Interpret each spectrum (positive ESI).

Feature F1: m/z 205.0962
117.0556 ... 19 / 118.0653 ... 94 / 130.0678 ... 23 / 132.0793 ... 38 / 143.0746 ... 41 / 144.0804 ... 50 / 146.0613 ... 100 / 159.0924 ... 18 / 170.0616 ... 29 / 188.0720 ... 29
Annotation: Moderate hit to Tryptophan, NC(Cc1c[nH]c2ccccc12)C(=O)O; C11H12N2O2 as [M+H]+. The formula is firmer than the structure. (Organoheterocyclic compounds > Indoles and derivatives). Retention time: 0.8 min.
Fragment ions: 118.0653 C8H8N+ loss of C3H5NO2; 132.0793 C9H10N+ loss of C2H3NO2; 144.0804 C10H10N+ loss of CH3NO2; 146.0613 C9H8NO+ loss of C2H5NO; 159.0924 C10H11N2+ loss of CH2O2; 188.0720 C11H10NO2+ loss of NH3

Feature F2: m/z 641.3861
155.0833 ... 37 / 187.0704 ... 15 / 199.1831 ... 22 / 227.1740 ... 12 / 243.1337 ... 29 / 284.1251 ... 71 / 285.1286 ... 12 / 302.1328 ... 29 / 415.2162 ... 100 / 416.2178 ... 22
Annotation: Likely formula C30H52N6O9 ([M+H]+, ion C30H53N6O9+). Retention time: 3.3 min.
Fragment ions: 187.0704 C7H11N2O4+; 227.1740 C12H23N2O2+

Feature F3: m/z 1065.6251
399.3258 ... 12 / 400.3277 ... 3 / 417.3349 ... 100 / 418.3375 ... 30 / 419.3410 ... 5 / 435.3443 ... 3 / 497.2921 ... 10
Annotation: Ion formula C54H97O16S2+; adduct and structure open. Likely class: Steroids and steroid derivatives. Retention time: 4.4 min.
Ranked candidates for C27H48O8S [2M+H]+: 5b-Cyprinol sulfate, CC(CCCC(CO)COS(=O)(=O)O)C1CCC2C3C(O)CC4CC(O)CCC4(C)C3CC(O)C12C, p=24%; CC(CCCC(CO)COS(=O)(=O)O)C1CCC2C3C(O)CC4CC(O)CCC4(C)C3C(O)CC12C, p=7%; CC(CCCC(C)(O)COS(=O)(=O)O)C1CCC2C3C(O)CC4CC(O)CCC4(C)C3CC(O)C12C, p=3%; something else, p=66%

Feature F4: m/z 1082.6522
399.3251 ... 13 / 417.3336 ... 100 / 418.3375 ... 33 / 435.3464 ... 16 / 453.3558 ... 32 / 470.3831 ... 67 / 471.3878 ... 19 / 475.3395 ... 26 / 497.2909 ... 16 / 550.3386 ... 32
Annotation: Ion formula C54H100NO16S2+; adduct and structure open. Another ion of the same compound would help confirm this. Retention time: 4.8 min.
Fragment ions: 417.3336 C27H45O3+

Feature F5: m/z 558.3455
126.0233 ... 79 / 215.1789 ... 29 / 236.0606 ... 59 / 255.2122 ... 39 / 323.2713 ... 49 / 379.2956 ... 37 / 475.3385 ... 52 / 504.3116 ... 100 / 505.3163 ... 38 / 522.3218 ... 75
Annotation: Level 3: related to the [M+H-H2O]+ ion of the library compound, CC(CCC(O)C(C)C(=O)NCCS(=O)(=O)O)C1CCC2C3C(O)CC4CC(O)CCC4(C)C3CC(O)C12C, with +H2 (+2.0157 Da). That gives C29H52NO7S+. Most simply two more hydrogens (a reduced form), position undetermined. The scaffold is a hypothesis. Retention time: 4.9 min.
Fragment ions: 126.0233 C2H8NO3S+; 215.1789 C16H23+; 379.2956 C27H39O+; 504.3116 C29H46NO4S+ loss of 3 H2O; 522.3218 C29H48NO5S+ loss of 2 H2O

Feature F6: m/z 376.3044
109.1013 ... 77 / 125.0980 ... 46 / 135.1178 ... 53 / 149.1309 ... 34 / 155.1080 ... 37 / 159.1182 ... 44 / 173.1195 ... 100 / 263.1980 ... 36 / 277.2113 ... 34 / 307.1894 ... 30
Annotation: Ion formula C20H42NO5+; adduct and structure open. Retention time: 5.6 min.
Fragment ions: 109.1013 C8H13+; 135.1178 C10H15+; 149.1309 C11H17+; 263.1980 C17H27O2+

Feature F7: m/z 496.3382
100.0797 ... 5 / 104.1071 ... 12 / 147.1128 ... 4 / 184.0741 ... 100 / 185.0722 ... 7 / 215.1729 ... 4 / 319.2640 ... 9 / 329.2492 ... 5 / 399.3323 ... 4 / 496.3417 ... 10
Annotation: Fragments are those of a lysophosphatidylcholine. Mass fits LPC 16:0, C24H50NO7P, as [M+H]+. Retention time: 5.9 min.
Fragment ions: 104.1071 C5H14NO+; 319.2640 C21H35O2+; 329.2492 C22H33O2+; 496.3417 C24H51NO7P+ (precursor)

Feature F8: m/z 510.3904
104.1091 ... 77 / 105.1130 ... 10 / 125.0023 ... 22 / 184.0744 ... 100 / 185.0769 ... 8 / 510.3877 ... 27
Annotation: LPC O-18:0, C26H56NO6P, [M+H]+ (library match). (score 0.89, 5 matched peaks). Retention time: 6.6 min.

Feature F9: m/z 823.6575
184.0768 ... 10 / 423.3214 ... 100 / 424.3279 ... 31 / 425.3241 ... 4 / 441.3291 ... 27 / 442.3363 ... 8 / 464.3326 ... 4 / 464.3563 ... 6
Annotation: Ion formula C54H88NaO4+; adduct and structure open. Likely class: Steroids and steroid derivatives. Retention time: 8.0 min.
Fragment ions: 441.3291 C27H46NaO3+

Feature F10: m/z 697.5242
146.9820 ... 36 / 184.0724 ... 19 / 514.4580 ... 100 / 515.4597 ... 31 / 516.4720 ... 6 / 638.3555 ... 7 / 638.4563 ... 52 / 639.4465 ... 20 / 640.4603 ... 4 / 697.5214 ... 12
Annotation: Likely formula C37H75N2O6P ([M+Na]+, ion C37H75N2NaO6P+). Likely class: Sphingolipids. Retention time: 8.0 min.
Fragment ions: 146.9820 C2H5NaO4P+; 638.4563 C34H66NNaO6P+ loss of C3H9N; 639.4465 C33H65N2NaO6P+ loss of C4H10; 697.5214 C37H75N2NaO6P+ (precursor)

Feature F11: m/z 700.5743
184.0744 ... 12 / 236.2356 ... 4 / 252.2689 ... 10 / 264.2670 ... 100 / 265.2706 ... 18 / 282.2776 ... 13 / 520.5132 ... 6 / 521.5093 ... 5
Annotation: hexosylceramide; HexCer 18:1;O2/16:0; C40H77NO8; [M+H]+. Retention time: 8.6 min.
Fragment ions: 236.2356 C16H30N+; 252.2689 C17H34N+; 264.2670 C18H34N+; 282.2776 C18H36NO+; 521.5093 C38H65+

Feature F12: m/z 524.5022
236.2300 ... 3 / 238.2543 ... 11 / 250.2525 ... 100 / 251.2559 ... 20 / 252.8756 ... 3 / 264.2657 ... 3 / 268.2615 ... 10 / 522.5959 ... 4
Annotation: Likely formula C33H65NO3 ([M+H]+, ion C33H66NO3+). Likely class: Sphingolipids. Retention time: 9.1 min.
Fragment ions: 238.2543 C16H32N+; 250.2525 C17H32N+; 268.2615 C17H34NO+

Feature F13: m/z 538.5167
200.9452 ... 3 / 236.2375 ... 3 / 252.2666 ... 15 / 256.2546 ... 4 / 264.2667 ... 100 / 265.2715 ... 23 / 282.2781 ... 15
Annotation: Fragments are those of a ceramide. Mass fits Cer 18:1;O2/16:0, C34H67NO3, as [M+H]+. Retention time: 9.3 min.
Fragment ions: 252.2666 C17H34N+; 264.2667 C18H34N+; 282.2781 C18H36NO+

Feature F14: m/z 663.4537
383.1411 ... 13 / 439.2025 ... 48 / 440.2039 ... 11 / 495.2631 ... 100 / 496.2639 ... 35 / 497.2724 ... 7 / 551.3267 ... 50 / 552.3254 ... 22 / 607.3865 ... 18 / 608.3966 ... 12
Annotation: [M+H]+ of Tris(2,4-di-tert-butylphenyl)phosphate (C42H63O4P); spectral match. CC(C)(C)c1ccc(OP(=O)(Oc2ccc(C(C)(C)C)cc2C(C)(C)C)Oc2ccc(C(C)(C)C)cc2C(C)(C)C)c(C(C)(C)C)c1. Belongs to Organic phosphoric acids and derivatives. Retention time: 9.8 min.
Fragment ions: 383.1411 C22H24O4P+; 439.2025 C26H32O4P+; 495.2631 C30H40O4P+; 551.3267 C34H48O4P+; 607.3865 C38H56O4P+ loss of C4H8

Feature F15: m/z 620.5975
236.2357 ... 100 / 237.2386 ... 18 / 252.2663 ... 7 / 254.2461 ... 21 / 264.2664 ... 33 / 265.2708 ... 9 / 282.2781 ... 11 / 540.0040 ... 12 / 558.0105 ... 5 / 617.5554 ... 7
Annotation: Lipid: Cer 40:2;O2 (C40H77NO3, [M+H]+). Retention time: 10.6 min.
Fragment ions: 236.2357 C16H30N+; 252.2663 C17H34N+; 254.2461 C16H32NO+; 264.2664 C18H34N+; 282.2781 C18H36NO+

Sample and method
Source given for the study: animalia
Instrument: maXis
Preparation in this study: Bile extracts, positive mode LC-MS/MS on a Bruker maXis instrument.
Method: positive mode LC-MS/MS, maXis
Material: bile
Project: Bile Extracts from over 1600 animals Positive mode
